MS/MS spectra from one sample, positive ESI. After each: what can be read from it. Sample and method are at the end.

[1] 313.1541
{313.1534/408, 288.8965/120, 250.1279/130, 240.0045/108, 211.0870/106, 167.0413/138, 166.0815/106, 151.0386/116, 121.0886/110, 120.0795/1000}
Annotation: Main product ions: 211.0870 C13H11N2O+, 151.0386 C8H7O3+, 120.0795 C8H10N+. Ion C18H21N2O3+, likely [M+H]+ of C18H20N2O3; structure open. Likely class: Carboxylic acids and derivatives. Estimated probability 0.95. Retention 3.0 min.
Ranked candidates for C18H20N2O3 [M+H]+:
  Phe-Phe, NC(Cc1ccccc1)C(=O)NC(Cc1ccccc1)C(=O)O 0.43
  something else 0.57

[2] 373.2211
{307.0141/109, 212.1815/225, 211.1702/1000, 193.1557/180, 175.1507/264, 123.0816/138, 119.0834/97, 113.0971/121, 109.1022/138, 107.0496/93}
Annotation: Main product ions: 211.1702 C13H23O2+, 123.0816 C8H11O+, 109.1022 C8H13+. Ion C19H33O7+, likely [M+H]+ of C19H32O7; structure open. Likely class: Fatty Acyls. Estimated probability 0.92. Retention 3.3 min.

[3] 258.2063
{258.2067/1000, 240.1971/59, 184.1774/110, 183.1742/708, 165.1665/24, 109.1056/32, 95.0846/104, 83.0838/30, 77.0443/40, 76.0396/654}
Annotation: Assigned ions: 183.1742 C12H23O+, 95.0846 C7H11+, 76.0396 C2H6NO2+. N-Lauroylglycine, CCCCCCCCCCCC(=O)NCC(=O)O or a close isomer (C14H27NO3, [M+H]+). Likely class: Carboxylic acids and derivatives. Estimated probability 0.90. Retention 5.5 min.
Ranked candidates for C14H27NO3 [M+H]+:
  N-Lauroylglycine, CCCCCCCCCCCC(=O)NCC(=O)O 0.90
  something else 0.10

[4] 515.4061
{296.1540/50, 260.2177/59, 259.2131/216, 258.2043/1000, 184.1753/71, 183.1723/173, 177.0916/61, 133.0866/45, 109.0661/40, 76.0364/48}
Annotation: Ion formula C28H55N2O6+; adduct and structure open. Likely class: Carboxylic acids and derivatives. Estimated probability 0.99. Retention 5.5 min.

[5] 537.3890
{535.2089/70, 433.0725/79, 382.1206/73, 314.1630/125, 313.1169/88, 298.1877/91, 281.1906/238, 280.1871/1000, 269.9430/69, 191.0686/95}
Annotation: Ion formula C28H54N2NaO6+; adduct and structure open. This ion alone may not settle the call. Estimated probability 0.97. Retention 5.5 min.

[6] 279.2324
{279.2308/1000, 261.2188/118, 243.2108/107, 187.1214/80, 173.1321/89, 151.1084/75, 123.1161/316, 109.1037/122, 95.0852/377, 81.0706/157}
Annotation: Ion formula C18H31O2+; adduct and structure open. Estimated probability 1.00. Retention 5.9 min.

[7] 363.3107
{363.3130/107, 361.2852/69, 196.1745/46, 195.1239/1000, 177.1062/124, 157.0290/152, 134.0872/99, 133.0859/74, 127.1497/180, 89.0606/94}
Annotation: Ion C20H43O5+, likely [M+H]+ of C20H42O5; structure open. Likely class: Organooxygen compounds. Estimated probability 0.91. Retention 6.6 min.
Ranked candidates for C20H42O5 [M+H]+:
  3,6,9,12-Tetraoxatetracosan-1-ol, CCCCCCCCCCCCOCCOCCOCCOCCO 0.45
  2-[2-[2-(2-dodecan-2-yloxyethoxy)ethoxy]ethoxy]ethanol, CCCCCCCCCCC(C)OCCOCCOCCOCCO 0.07
  something else 0.48

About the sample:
Organism or sample type: Homo sapiens
Instrument: maXis
Preparation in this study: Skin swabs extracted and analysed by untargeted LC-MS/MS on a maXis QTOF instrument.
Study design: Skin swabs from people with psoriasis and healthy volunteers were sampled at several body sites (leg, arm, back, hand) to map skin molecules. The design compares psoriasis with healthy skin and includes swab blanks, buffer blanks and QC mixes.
Clinical group: psoriasis
Material: skin swab
Project: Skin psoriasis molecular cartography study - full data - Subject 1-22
Keywords: Skin, Psoriasis
